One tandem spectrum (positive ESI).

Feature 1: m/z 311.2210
[293.2101:999] C18H29O3+
[294.2154:245]
[197.1176:187] C11H17O3+
[151.1106:126] C10H15O+
[107.0859:123] C8H11+
[105.0702:116] C8H9+
[125.0963:113] C8H13O+
[179.1057:110] C11H15O2+
[95.0482:100] C6H7O+
[95.0841:78]
[135.1183:78]
[133.0993:77]
[121.1014:70] C9H13+
[139.1104:70] C9H15O+
[79.0543:68] C6H7+
[93.0687:67] C7H9+
[121.0636:67] C8H9O+
[165.1245:66]
[123.1147:63]
[135.0777:58]
[149.0984:57]
[99.0794:55] C6H11O+
[109.1003:53] C8H13+
[119.0877:52]
[163.1104:51] C11H15O+
[275.2001:50] C18H27O2+
[69.0709:45]
[123.0795:45] C8H11O+
[81.0697:44] C6H9+
[109.0646:44] C7H9O+
[149.1325:42] C11H17+
[153.0905:41] C9H13O2+
[164.1196:41]
[81.0331:40] C5H5O+
[111.0426:40]
[147.1151:40]
Annotation?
Ion formula C18H31O4+; adduct and structure open. tR 6.6 min.

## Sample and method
Source given for the study: food metagenome
Mass spectrometer: maXis
Study design: Untargeted LC-MS/MS foodomics survey of many different foods (plants, meats, fish, teas, nuts) extracted with ethanol. Each sample is a different food item, so the design is a catalogue of food types rather than an intervention.
Preparation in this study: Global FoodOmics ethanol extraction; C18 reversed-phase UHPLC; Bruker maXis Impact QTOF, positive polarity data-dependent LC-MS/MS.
Extract: ethanol
Food type: Poppy_seeds
Method: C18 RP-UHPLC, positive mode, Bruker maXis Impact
Setting: food
Material: poppy seeds
Dataset: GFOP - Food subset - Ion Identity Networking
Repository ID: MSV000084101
